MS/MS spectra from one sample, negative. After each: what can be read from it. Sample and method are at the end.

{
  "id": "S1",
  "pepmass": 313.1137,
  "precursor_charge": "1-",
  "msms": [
  {"x": 59.014, "height": 100, "annotation": "C2H3O2-"},
  {"x": 89.024, "height": 81, "annotation": "C3H5O3-"},
  {"x": 71.014, "height": 70, "annotation": "C3H3O2-"},
  {"x": 313.114, "height": 46, "annotation": "C11H21O10- precursor"},
  {"x": 101.024, "height": 39, "annotation": "C4H5O3-"},
  {"x": 151.061, "height": 32, "annotation": "C5H11O5- loss of C6H10O5"},
  {"x": 119.035, "height": 29, "annotation": "C4H7O4- loss of C7H14O6"},
  {"x": 179.056, "height": 24, "annotation": "C6H11O6- loss of C5H10O4"},
  {"x": 113.024, "height": 23, "annotation": "C5H5O3-"},
  {"x": 85.030, "height": 11, "annotation": "C4H5O2-"},
  {"x": 161.046, "height": 9, "annotation": "C6H9O5- loss of C5H12O5"},
  {"x": 73.030, "height": 7, "annotation": "C3H5O2-"},
  {"x": 143.035, "height": 7, "annotation": "C6H7O4- loss of C5H14O6"},
  {"x": 131.035, "height": 5, "annotation": "C5H7O4- loss of C6H14O6"},
  {"x": 277.093, "height": 5, "annotation": "C11H17O8- loss of 2 H2O"},
  {"x": 87.009, "height": 5, "annotation": "C3H3O3-"},
  {"x": 149.046, "height": 4, "annotation": "C5H9O5- loss of C6H12O5"},
  {"x": 72.993, "height": 4, "annotation": "C2HO3-"},
  {"x": 181.072, "height": 4},
  {"x": 83.014, "height": 3},
  {"x": 95.014, "height": 3}
]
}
Likely formula C11H22O10 ([M-H]-, ion C11H21O10-). Collision energy 27.5.
Ranked candidates for C11H22O10 [M-H]-: OCC(O)C(O)C(O)COC1OC(CO)C(O)C(O)C1O (0.06); 4-O-(beta-Glucopyranosyl)-ribitol, OCC(O)C(O)C(CO)OC1OC(CO)C(O)C(O)C1O (0.04); other (0.90)

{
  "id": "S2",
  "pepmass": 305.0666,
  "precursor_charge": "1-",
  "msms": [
  {"x": 125.024, "height": 100, "annotation": "C6H5O3- (piece *c1cc(O)c(O)c(O)c1)"},
  {"x": 305.066, "height": 55, "annotation": "C15H13O7- precursor"},
  {"x": 137.024, "height": 30, "annotation": "C7H5O3- loss of C8H8O4"},
  {"x": 139.040, "height": 22, "annotation": "C7H7O3- loss of C8H6O4"},
  {"x": 179.035, "height": 22, "annotation": "C9H7O4- (piece *C1Oc2cc(O)cc(O)c2CC1O)"},
  {"x": 165.019, "height": 21, "annotation": "C8H5O4- loss of C7H8O3"},
  {"x": 167.035, "height": 21, "annotation": "C8H7O4- loss of C7H6O3"},
  {"x": 109.029, "height": 16, "annotation": "C6H5O2- loss of C9H8O5"},
  {"x": 219.066, "height": 14, "annotation": "C12H11O4- loss of C3H2O3"},
  {"x": 127.004, "height": 9},
  {"x": 57.035, "height": 9, "annotation": "C3H5O-"},
  {"x": 221.045, "height": 8, "annotation": "C11H9O5- loss of C4H4O2"},
  {"x": 87.009, "height": 7},
  {"x": 164.011, "height": 7},
  {"x": 123.009, "height": 6},
  {"x": 261.076, "height": 6},
  {"x": 83.014, "height": 6, "annotation": "C4H3O2-"},
  {"x": 111.045, "height": 5, "annotation": "C6H7O2- loss of C9H6O5"},
  {"x": 124.017, "height": 5},
  {"x": 97.030, "height": 5, "annotation": "C5H5O2-"},
  {"x": 81.035, "height": 5, "annotation": "C5H5O-"},
  {"x": 71.014, "height": 4}
]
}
[M-H]- of Epigallocatechin (C15H14O7); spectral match. Oc1cc(O)c2c(c1)OC(c1cc(O)c(O)c(O)c1)C(O)C2. Collision energy 27.5.

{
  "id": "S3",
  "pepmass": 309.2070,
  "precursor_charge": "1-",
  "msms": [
  {"x": 171.103, "height": 100, "annotation": "C9H15O3- loss of C9H14O"},
  {"x": 309.207, "height": 58, "annotation": "C18H29O4- precursor"},
  {"x": 137.097, "height": 36, "annotation": "C9H13O- loss of C9H16O3"},
  {"x": 291.197, "height": 32, "annotation": "C18H27O3- loss of H2O"},
  {"x": 185.118, "height": 28, "annotation": "C10H17O3- loss of C8H12O"},
  {"x": 119.087, "height": 22, "annotation": "C9H11- loss of C9H18O4"},
  {"x": 273.186, "height": 14},
  {"x": 213.113, "height": 9, "annotation": "C11H17O4- loss of C7H12"},
  {"x": 183.102, "height": 8, "annotation": "C10H15O3- loss of C8H14O"},
  {"x": 69.035, "height": 7, "annotation": "C4H5O-"},
  {"x": 201.113, "height": 7, "annotation": "C10H17O4- loss of C8H12"},
  {"x": 125.097, "height": 5, "annotation": "C8H13O- loss of C10H16O3"},
  {"x": 167.108, "height": 5, "annotation": "C10H15O2- loss of C8H14O2"},
  {"x": 155.107, "height": 5, "annotation": "C9H15O2- loss of C9H14O2"},
  {"x": 59.014, "height": 5, "annotation": "C2H3O2-"},
  {"x": 292.200, "height": 5},
  {"x": 127.113, "height": 4},
  {"x": 135.082, "height": 4, "annotation": "C9H11O- loss of C9H18O3"}
]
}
Level 3: related to FA 18:2;O3, with -H2O (-18.0106 Da). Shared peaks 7, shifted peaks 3. Ion formula C18H29O4-. The formula is firmer than the structure. Collision energy 27.5.

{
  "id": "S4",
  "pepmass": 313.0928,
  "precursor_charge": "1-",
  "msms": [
  {"x": 59.014, "height": 100, "annotation": "C2H3O2-"},
  {"x": 89.024, "height": 63, "annotation": "C3H5O3-"},
  {"x": 71.014, "height": 58, "annotation": "C3H3O2-"},
  {"x": 101.024, "height": 38, "annotation": "C4H5O3-"},
  {"x": 107.050, "height": 32, "annotation": "C7H7O-"},
  {"x": 119.035, "height": 26, "annotation": "C4H7O4- loss of C10H10O4"},
  {"x": 113.024, "height": 22, "annotation": "C5H5O3-"},
  {"x": 85.030, "height": 15, "annotation": "C4H5O2-"},
  {"x": 313.092, "height": 9, "annotation": "C14H17O8- precursor"},
  {"x": 95.014, "height": 5, "annotation": "C5H3O2-"},
  {"x": 150.069, "height": 5},
  {"x": 151.040, "height": 4, "annotation": "C8H7O3- loss of C6H10O5"},
  {"x": 72.993, "height": 4, "annotation": "C2HO3-"},
  {"x": 73.030, "height": 4, "annotation": "C3H5O2-"},
  {"x": 83.014, "height": 4},
  {"x": 87.009, "height": 4},
  {"x": 161.046, "height": 4},
  {"x": 131.035, "height": 3},
  {"x": 143.035, "height": 3}
]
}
Likely formula C14H18O8 ([M-H]-, ion C14H17O8-). Collision energy 27.5.
Ranked candidates for C14H18O8 [M-H]-: Mandelic acid O-Glucopyranoside, O=C(O)C(OC1OC(CO)C(O)C(O)C1O)c1ccccc1 (0.18); O=C(O)c1ccccc1COC1OC(CO)C(O)C(O)C1O (0.03); other (0.79)

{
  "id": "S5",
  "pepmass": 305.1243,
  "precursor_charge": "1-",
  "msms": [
  {"x": 127.004, "height": 100, "annotation": "C5H3O4- loss of C8H18O4"},
  {"x": 59.014, "height": 80, "annotation": "C2H3O2-"},
  {"x": 71.014, "height": 77, "annotation": "C3H3O2-"},
  {"x": 87.009, "height": 72, "annotation": "C3H3O3-"},
  {"x": 89.024, "height": 56, "annotation": "C3H5O3-"},
  {"x": 305.122, "height": 39, "annotation": "C13H21O8- precursor"},
  {"x": 101.024, "height": 35, "annotation": "C4H5O3-"},
  {"x": 157.014, "height": 35, "annotation": "C6H5O5- loss of C7H16O3"},
  {"x": 113.025, "height": 25, "annotation": "C5H5O3- loss of C8H16O5"},
  {"x": 99.009, "height": 22, "annotation": "C4H3O3-"},
  {"x": 85.030, "height": 22, "annotation": "C4H5O2-"},
  {"x": 73.029, "height": 22, "annotation": "C3H5O2-"},
  {"x": 88.040, "height": 21},
  {"x": 119.035, "height": 20, "annotation": "C4H7O4- loss of C9H14O4"},
  {"x": 125.024, "height": 20, "annotation": "C6H5O3- loss of C7H16O5"},
  {"x": 117.019, "height": 20, "annotation": "C4H5O4- loss of C9H16O4"},
  {"x": 199.025, "height": 20},
  {"x": 72.993, "height": 20, "annotation": "C2HO3-"},
  {"x": 129.020, "height": 19, "annotation": "C5H5O4- loss of C8H16O4"},
  {"x": 189.067, "height": 19},
  {"x": 146.061, "height": 19},
  {"x": 229.035, "height": 18}
]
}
Precursor ion composition C13H21O8-; no structure assigned. Collision energy 27.5.

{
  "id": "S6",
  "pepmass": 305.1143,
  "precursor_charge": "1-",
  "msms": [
  {"x": 138.056, "height": 100, "annotation": "C7H8NO2- loss of C8H9NO3"},
  {"x": 305.114, "height": 14, "annotation": "C15H17N2O5- precursor"},
  {"x": 261.124, "height": 9, "annotation": "C14H17N2O3- loss of CO2"},
  {"x": 96.046, "height": 5, "annotation": "C5H6NO-"},
  {"x": 233.093, "height": 5, "annotation": "C12H13N2O3- loss of C3H4O2"},
  {"x": 122.037, "height": 4},
  {"x": 139.060, "height": 4},
  {"x": 82.030, "height": 4}
]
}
Likely formula C15H18N2O5 ([M-H]-, ion C15H17N2O5-). Collision energy 27.5.

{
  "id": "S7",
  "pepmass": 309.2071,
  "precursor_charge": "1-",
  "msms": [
  {"x": 185.118, "height": 100, "annotation": "C10H17O3- loss of C8H12O"},
  {"x": 171.103, "height": 100, "annotation": "C9H15O3- loss of C9H14O"},
  {"x": 155.108, "height": 48, "annotation": "C9H15O2- loss of C9H14O2"},
  {"x": 291.197, "height": 35, "annotation": "C18H27O3- loss of H2O"},
  {"x": 309.207, "height": 32, "annotation": "C18H29O4- precursor"},
  {"x": 125.097, "height": 21, "annotation": "C8H13O- loss of C10H16O3"},
  {"x": 209.154, "height": 21},
  {"x": 123.081, "height": 20, "annotation": "C8H11O- loss of C10H18O3"},
  {"x": 137.097, "height": 14, "annotation": "C9H13O- loss of C9H16O3"},
  {"x": 281.212, "height": 12},
  {"x": 151.076, "height": 11, "annotation": "C9H11O2- loss of C9H18O2"},
  {"x": 80.027, "height": 11, "annotation": "C5H4O-•"},
  {"x": 139.113, "height": 10, "annotation": "C9H15O- loss of C9H14O3"},
  {"x": 152.084, "height": 9},
  {"x": 263.202, "height": 9, "annotation": "C17H27O2- loss of CH2O2"},
  {"x": 59.014, "height": 8, "annotation": "C2H3O2-"},
  {"x": 127.113, "height": 8, "annotation": "C8H15O- loss of C10H14O3"},
  {"x": 172.106, "height": 7},
  {"x": 247.206, "height": 7},
  {"x": 167.108, "height": 6, "annotation": "C10H15O2- loss of C8H14O2"},
  {"x": 151.040, "height": 5, "annotation": "C8H7O3- loss of C10H22O"},
  {"x": 71.014, "height": 5, "annotation": "C3H3O2-"}
]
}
Composition C18H29O4-; not identified further. Collision energy 27.5.

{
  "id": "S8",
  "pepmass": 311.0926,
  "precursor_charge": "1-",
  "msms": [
  {"x": 119.050, "height": 100, "annotation": "C8H7O- loss of C10H8O4"},
  {"x": 163.040, "height": 94, "annotation": "C9H7O3- loss of C9H8O2"},
  {"x": 311.092, "height": 90, "annotation": "C18H15O5- precursor"},
  {"x": 147.045, "height": 67, "annotation": "C9H7O2- loss of C9H8O3"},
  {"x": 267.102, "height": 51, "annotation": "C17H15O3- loss of CO2"},
  {"x": 223.113, "height": 18, "annotation": "C16H15O- loss of C2O4"},
  {"x": 93.035, "height": 15, "annotation": "C6H5O-"},
  {"x": 221.097, "height": 9, "annotation": "C16H13O- loss of C2H2O4"},
  {"x": 249.091, "height": 8},
  {"x": 143.050, "height": 5, "annotation": "C10H7O- loss of C8H8O4"},
  {"x": 59.014, "height": 5, "annotation": "C2H3O2-"},
  {"x": 195.081, "height": 4, "annotation": "C14H11O- loss of C4H4O4"},
  {"x": 131.050, "height": 4},
  {"x": 164.043, "height": 4},
  {"x": 103.055, "height": 3}
]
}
Composition C18H15O5-; not identified further. Collision energy 27.5.

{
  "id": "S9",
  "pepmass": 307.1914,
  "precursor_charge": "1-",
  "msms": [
  {"x": 289.181, "height": 100, "annotation": "C18H25O3- loss of H2O"},
  {"x": 307.191, "height": 87, "annotation": "C18H27O4- precursor"},
  {"x": 185.118, "height": 77, "annotation": "C10H17O3- loss of C8H10O"},
  {"x": 171.103, "height": 48, "annotation": "C9H15O3- loss of C9H12O"},
  {"x": 245.191, "height": 40, "annotation": "C17H25O- loss of CH2O3"},
  {"x": 121.066, "height": 25, "annotation": "C8H9O- loss of C10H18O3"},
  {"x": 209.119, "height": 24, "annotation": "C12H17O3- loss of C6H10O"},
  {"x": 71.014, "height": 23, "annotation": "C3H3O2-"},
  {"x": 125.097, "height": 23, "annotation": "C8H13O- loss of C10H14O3"},
  {"x": 59.014, "height": 20, "annotation": "C2H3O2-"},
  {"x": 161.046, "height": 20},
  {"x": 135.082, "height": 15, "annotation": "C9H11O- loss of C9H16O3"},
  {"x": 191.144, "height": 13, "annotation": "C13H19O- loss of C5H8O3"},
  {"x": 181.124, "height": 10, "annotation": "C11H17O2- loss of C7H10O2"},
  {"x": 263.202, "height": 10, "annotation": "C17H27O2- loss of CO2"},
  {"x": 165.128, "height": 10, "annotation": "C11H17O- loss of C7H10O3"},
  {"x": 137.097, "height": 10, "annotation": "C9H13O- loss of C9H14O3"},
  {"x": 153.092, "height": 9, "annotation": "C9H13O2- loss of C9H14O2"},
  {"x": 163.113, "height": 9, "annotation": "C11H15O- loss of C7H12O3"},
  {"x": 151.113, "height": 9, "annotation": "C10H15O- loss of C8H12O3"},
  {"x": 279.197, "height": 9, "annotation": "C17H27O3- loss of CO"},
  {"x": 73.029, "height": 8, "annotation": "C3H5O2-"}
]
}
Composition C18H27O4-; not identified further. Collision energy 27.5.

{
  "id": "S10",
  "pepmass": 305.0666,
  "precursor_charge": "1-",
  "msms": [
  {"x": 125.024, "height": 100, "annotation": "C6H5O3- (piece *c1cc(O)c(O)c(O)c1)"},
  {"x": 305.067, "height": 62, "annotation": "C15H13O7- precursor"},
  {"x": 137.024, "height": 30, "annotation": "C7H5O3- loss of C8H8O4"},
  {"x": 167.035, "height": 22, "annotation": "C8H7O4- loss of C7H6O3"},
  {"x": 139.040, "height": 22, "annotation": "C7H7O3- loss of C8H6O4"},
  {"x": 165.019, "height": 21, "annotation": "C8H5O4- loss of C7H8O3"},
  {"x": 179.035, "height": 20, "annotation": "C9H7O4- (piece *C1Oc2cc(O)cc(O)c2CC1O)"},
  {"x": 219.066, "height": 17, "annotation": "C12H11O4- loss of C3H2O3"},
  {"x": 109.030, "height": 12, "annotation": "C6H5O2- loss of C9H8O5"},
  {"x": 221.045, "height": 8, "annotation": "C11H9O5- loss of C4H4O2"},
  {"x": 57.035, "height": 8, "annotation": "C3H5O-"},
  {"x": 261.077, "height": 7, "annotation": "C14H13O5- loss of CO2"},
  {"x": 123.009, "height": 7},
  {"x": 164.011, "height": 7},
  {"x": 111.045, "height": 6, "annotation": "C6H7O2- loss of C9H6O5"},
  {"x": 124.017, "height": 6},
  {"x": 177.056, "height": 5, "annotation": "C10H9O3- loss of C5H4O4"},
  {"x": 97.029, "height": 5, "annotation": "C5H5O2-"},
  {"x": 81.034, "height": 4, "annotation": "C5H5O-"},
  {"x": 95.050, "height": 4, "annotation": "C6H7O-"},
  {"x": 203.035, "height": 3, "annotation": "C11H7O4- loss of C4H6O3"},
  {"x": 83.014, "height": 3, "annotation": "C4H3O2-"}
]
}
C15H14O7, seen as [M-H]-. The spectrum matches Epigallocatechin, Oc1cc(O)c2c(c1)OC(c1cc(O)c(O)c(O)c1)C(O)C2 (MSI level 2). Collision energy 27.5.

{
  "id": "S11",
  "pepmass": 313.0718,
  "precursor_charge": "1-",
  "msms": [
  {"x": 121.030, "height": 100, "annotation": "C7H5O2- loss of C10H8O4"},
  {"x": 313.072, "height": 13, "annotation": "C17H13O6- precursor"},
  {"x": 225.056, "height": 7, "annotation": "C14H9O3- loss of C3H4O3"},
  {"x": 181.066, "height": 5, "annotation": "C13H9O- loss of C4H4O5"},
  {"x": 122.033, "height": 4}
]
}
Likely formula C17H14O6 ([M-H]-, ion C17H13O6-). Collision energy 27.5.

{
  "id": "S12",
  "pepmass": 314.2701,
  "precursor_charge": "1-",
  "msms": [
  {"x": 314.270, "height": 100, "annotation": "C18H36NO3- precursor"},
  {"x": 59.014, "height": 2, "annotation": "C2H3O2-"},
  {"x": 268.264, "height": 2, "annotation": "C17H34NO- loss of CH2O2"},
  {"x": 270.244, "height": 2, "annotation": "C16H32NO2- loss of C2H4O"},
  {"x": 145.029, "height": 1},
  {"x": 70.030, "height": 1, "annotation": "C3H4NO-"},
  {"x": 61.988, "height": 1},
  {"x": 112.962, "height": 1},
  {"x": 118.051, "height": 1, "annotation": "C4H8NO3- loss of C14H28"},
  {"x": 151.003, "height": 1},
  {"x": 153.056, "height": 1},
  {"x": 305.352, "height": 1}
]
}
Composition C18H36NO3-; not identified further. Likely class: Carboxylic acids and derivatives. Collision energy 27.5.

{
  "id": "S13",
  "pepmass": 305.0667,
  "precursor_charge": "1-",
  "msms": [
  {"x": 147.045, "height": 100, "annotation": "C9H7O2- loss of C6H6O5"},
  {"x": 157.014, "height": 72, "annotation": "C6H5O5- loss of C9H8O2"},
  {"x": 87.009, "height": 40, "annotation": "C3H3O3-"},
  {"x": 72.993, "height": 32, "annotation": "C2HO3-"},
  {"x": 139.004, "height": 29},
  {"x": 115.004, "height": 26, "annotation": "C4H3O4- loss of C11H10O3"},
  {"x": 111.009, "height": 21, "annotation": "C5H3O3- loss of C10H10O4"},
  {"x": 127.004, "height": 17, "annotation": "C5H3O4- loss of C10H10O3"},
  {"x": 71.014, "height": 15, "annotation": "C3H3O2-"},
  {"x": 59.014, "height": 11, "annotation": "C2H3O2-"},
  {"x": 83.014, "height": 11, "annotation": "C4H3O2-"},
  {"x": 85.030, "height": 10, "annotation": "C4H5O2-"},
  {"x": 68.998, "height": 10, "annotation": "C3HO2-"},
  {"x": 101.025, "height": 8, "annotation": "C4H5O3-"},
  {"x": 73.029, "height": 8, "annotation": "C3H5O2-"},
  {"x": 129.019, "height": 8, "annotation": "C5H5O4- loss of C10H8O3"},
  {"x": 305.069, "height": 8, "annotation": "C15H13O7- precursor"},
  {"x": 103.055, "height": 8, "annotation": "C8H7-"},
  {"x": 117.020, "height": 6, "annotation": "C4H5O4- loss of C11H8O3"},
  {"x": 99.009, "height": 6, "annotation": "C4H3O3-"},
  {"x": 113.024, "height": 6, "annotation": "C5H5O3- loss of C10H8O4"},
  {"x": 57.034, "height": 4, "annotation": "C3H5O-"}
]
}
Composition C15H13O7-; not identified further. Collision energy 27.5.

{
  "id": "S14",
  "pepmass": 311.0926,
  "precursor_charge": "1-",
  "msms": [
  {"x": 311.093, "height": 100, "annotation": "C18H15O5- precursor"},
  {"x": 249.092, "height": 35, "annotation": "C17H13O2- loss of CH2O3"},
  {"x": 93.035, "height": 30, "annotation": "C6H5O-"},
  {"x": 119.050, "height": 23, "annotation": "C8H7O- loss of C10H8O4"},
  {"x": 143.050, "height": 16, "annotation": "C10H7O- loss of C8H8O4"},
  {"x": 293.083, "height": 12, "annotation": "C18H13O4- loss of H2O"},
  {"x": 163.040, "height": 12, "annotation": "C9H7O3- loss of C9H8O2"},
  {"x": 96.993, "height": 10, "annotation": "C4HO3-"},
  {"x": 147.045, "height": 8, "annotation": "C9H7O2- loss of C9H8O3"},
  {"x": 221.097, "height": 8, "annotation": "C16H13O- loss of C2H2O4"},
  {"x": 195.081, "height": 7, "annotation": "C14H11O- loss of C4H4O4"},
  {"x": 115.055, "height": 7, "annotation": "C9H7- loss of C9H8O5"},
  {"x": 219.081, "height": 5, "annotation": "C16H11O- loss of C2H4O4"},
  {"x": 117.035, "height": 4, "annotation": "C8H5O- loss of C10H10O4"},
  {"x": 133.029, "height": 4, "annotation": "C8H5O2- loss of C10H10O3"},
  {"x": 267.103, "height": 4, "annotation": "C17H15O3- loss of CO2"},
  {"x": 131.050, "height": 4, "annotation": "C9H7O- loss of C9H8O4"},
  {"x": 250.095, "height": 4},
  {"x": 130.042, "height": 3},
  {"x": 145.030, "height": 2, "annotation": "C9H5O2- loss of C9H10O3"},
  {"x": 223.114, "height": 2, "annotation": "C16H15O- loss of C2O4"},
  {"x": 103.055, "height": 2, "annotation": "C8H7-"}
]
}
Likely formula C18H16O5 ([M-H]-, ion C18H15O5-). Collision energy 27.5.

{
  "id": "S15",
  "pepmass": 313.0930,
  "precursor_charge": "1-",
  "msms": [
  {"x": 59.014, "height": 100, "annotation": "C2H3O2-"},
  {"x": 89.024, "height": 70, "annotation": "C3H5O3-"},
  {"x": 71.014, "height": 65, "annotation": "C3H3O2-"},
  {"x": 101.024, "height": 37, "annotation": "C4H5O3-"},
  {"x": 119.035, "height": 31, "annotation": "C4H7O4- loss of C10H10O4"},
  {"x": 107.050, "height": 31, "annotation": "C7H7O-"},
  {"x": 113.024, "height": 21, "annotation": "C5H5O3-"},
  {"x": 85.030, "height": 12, "annotation": "C4H5O2-"},
  {"x": 313.092, "height": 12, "annotation": "C14H17O8- precursor"},
  {"x": 72.993, "height": 7, "annotation": "C2HO3-"},
  {"x": 151.040, "height": 6, "annotation": "C8H7O3- loss of C6H10O5"},
  {"x": 73.029, "height": 5, "annotation": "C3H5O2-"},
  {"x": 95.014, "height": 5, "annotation": "C5H3O2-"},
  {"x": 58.006, "height": 4},
  {"x": 161.046, "height": 4, "annotation": "C6H9O5- loss of C8H8O3"},
  {"x": 83.014, "height": 4, "annotation": "C4H3O2-"},
  {"x": 87.009, "height": 4, "annotation": "C3H3O3-"},
  {"x": 150.068, "height": 4},
  {"x": 99.009, "height": 3}
]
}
Likely formula C14H18O8 ([M-H]-, ion C14H17O8-). Collision energy 27.5.
Ranked candidates for C14H18O8 [M-H]-: Mandelic acid O-Glucopyranoside, O=C(O)C(OC1OC(CO)C(O)C(O)C1O)c1ccccc1 (0.18); O=C(O)c1ccccc1COC1OC(CO)C(O)C(O)C1O (0.03); other (0.79)

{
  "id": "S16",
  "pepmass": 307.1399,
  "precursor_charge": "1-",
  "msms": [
  {"x": 189.113, "height": 100, "annotation": "C9H17O4- loss of C4H6O4"},
  {"x": 307.140, "height": 11, "annotation": "C13H23O8- precursor"},
  {"x": 113.097, "height": 5, "annotation": "C7H13O- loss of C6H10O7"},
  {"x": 190.117, "height": 5},
  {"x": 59.014, "height": 4},
  {"x": 73.029, "height": 4},
  {"x": 141.092, "height": 3}
]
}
Ion formula probably C13H23O8-. Collision energy 27.5.

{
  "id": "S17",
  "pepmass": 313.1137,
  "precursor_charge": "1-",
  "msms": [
  {"x": 59.014, "height": 100, "annotation": "C2H3O2-"},
  {"x": 89.024, "height": 81, "annotation": "C3H5O3-"},
  {"x": 71.014, "height": 70, "annotation": "C3H3O2-"},
  {"x": 313.114, "height": 46, "annotation": "C11H21O10- precursor"},
  {"x": 101.024, "height": 39, "annotation": "C4H5O3-"},
  {"x": 151.061, "height": 32, "annotation": "C5H11O5- loss of C6H10O5"},
  {"x": 119.035, "height": 29, "annotation": "C4H7O4- loss of C7H14O6"},
  {"x": 179.056, "height": 24, "annotation": "C6H11O6- loss of C5H10O4"},
  {"x": 113.024, "height": 23, "annotation": "C5H5O3-"},
  {"x": 85.030, "height": 11, "annotation": "C4H5O2-"},
  {"x": 161.046, "height": 9, "annotation": "C6H9O5- loss of C5H12O5"},
  {"x": 73.030, "height": 7, "annotation": "C3H5O2-"},
  {"x": 143.035, "height": 7, "annotation": "C6H7O4- loss of C5H14O6"},
  {"x": 131.035, "height": 5, "annotation": "C5H7O4- loss of C6H14O6"},
  {"x": 277.093, "height": 5, "annotation": "C11H17O8- loss of 2 H2O"},
  {"x": 87.009, "height": 5, "annotation": "C3H3O3-"},
  {"x": 149.046, "height": 4, "annotation": "C5H9O5- loss of C6H12O5"},
  {"x": 72.993, "height": 4, "annotation": "C2HO3-"},
  {"x": 181.072, "height": 4},
  {"x": 83.014, "height": 3},
  {"x": 95.014, "height": 3}
]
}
Likely formula C11H22O10 ([M-H]-, ion C11H21O10-). Collision energy 27.5.
Ranked candidates for C11H22O10 [M-H]-: OCC(O)C(O)C(O)COC1OC(CO)C(O)C(O)C1O (0.06); 4-O-(beta-Glucopyranosyl)-ribitol, OCC(O)C(O)C(CO)OC1OC(CO)C(O)C(O)C1O (0.04); other (0.90)

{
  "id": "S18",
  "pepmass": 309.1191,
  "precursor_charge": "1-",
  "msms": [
  {"x": 309.119, "height": 100, "annotation": "C12H21O9- precursor"},
  {"x": 59.014, "height": 83, "annotation": "C2H3O2-"},
  {"x": 89.024, "height": 42, "annotation": "C3H5O3-"},
  {"x": 71.014, "height": 41, "annotation": "C3H3O2-"},
  {"x": 101.024, "height": 29, "annotation": "C4H5O3-"},
  {"x": 119.035, "height": 19, "annotation": "C4H7O4- loss of C8H14O5"},
  {"x": 113.025, "height": 17, "annotation": "C5H5O3- loss of C7H16O6"},
  {"x": 85.030, "height": 10, "annotation": "C4H5O2-"},
  {"x": 147.067, "height": 7, "annotation": "C6H11O4- loss of C6H10O5"},
  {"x": 72.993, "height": 4, "annotation": "C2HO3-"},
  {"x": 73.029, "height": 4, "annotation": "C3H5O2-"},
  {"x": 83.014, "height": 3, "annotation": "C4H3O2-"},
  {"x": 87.009, "height": 3, "annotation": "C3H3O3-"},
  {"x": 95.014, "height": 3, "annotation": "C5H3O2-"},
  {"x": 161.045, "height": 3, "annotation": "C6H9O5- loss of C6H12O4"},
  {"x": 58.006, "height": 3}
]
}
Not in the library, but it fragments like Trehalose (OCC1OC(OC2OC(CO)C(O)C(O)C2O)C(O)C(O)C1O) offset by -31.9898 = -O2. 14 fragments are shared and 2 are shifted. Likely C12H22O9, observed as [M-H]-. Suggests two oxygens fewer. Collision energy 27.5.

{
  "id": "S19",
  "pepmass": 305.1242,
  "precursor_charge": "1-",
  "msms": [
  {"x": 187.098, "height": 100, "annotation": "C9H15O4- loss of C4H6O4"},
  {"x": 125.097, "height": 45, "annotation": "C8H13O- loss of C5H8O7"},
  {"x": 305.124, "height": 16, "annotation": "C13H21O8- precursor"},
  {"x": 123.082, "height": 14, "annotation": "C8H11O- loss of C5H10O7"},
  {"x": 169.087, "height": 6, "annotation": "C9H13O3- loss of C4H8O5"},
  {"x": 188.101, "height": 5},
  {"x": 127.004, "height": 4, "annotation": "C5H3O4- loss of C8H18O4"},
  {"x": 143.108, "height": 4, "annotation": "C8H15O2- loss of C5H6O6"},
  {"x": 87.009, "height": 3}
]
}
Composition C13H21O8-; not identified further. Collision energy 27.5.

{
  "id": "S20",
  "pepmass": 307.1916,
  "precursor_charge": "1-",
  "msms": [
  {"x": 289.181, "height": 100, "annotation": "C18H25O3- loss of H2O"},
  {"x": 109.066, "height": 15, "annotation": "C7H9O- loss of C11H18O3"},
  {"x": 307.191, "height": 14, "annotation": "C18H27O4- precursor"},
  {"x": 290.185, "height": 9},
  {"x": 111.045, "height": 7, "annotation": "C6H7O2- loss of C12H20O2"},
  {"x": 71.050, "height": 7, "annotation": "C4H7O-"},
  {"x": 245.191, "height": 6, "annotation": "C17H25O- loss of CH2O3"},
  {"x": 59.014, "height": 5, "annotation": "C2H3O2-"},
  {"x": 195.139, "height": 4, "annotation": "C12H19O2- loss of C6H8O2"},
  {"x": 127.077, "height": 4}
]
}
Composition C18H27O4-; not identified further. Collision energy 27.5.

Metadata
Species named by the depositors: Euonymus alatus
MS platform: Q Exactive
Dataset: Reference metabolome of Euonymus alatus, several tissues, redundant spectra removed
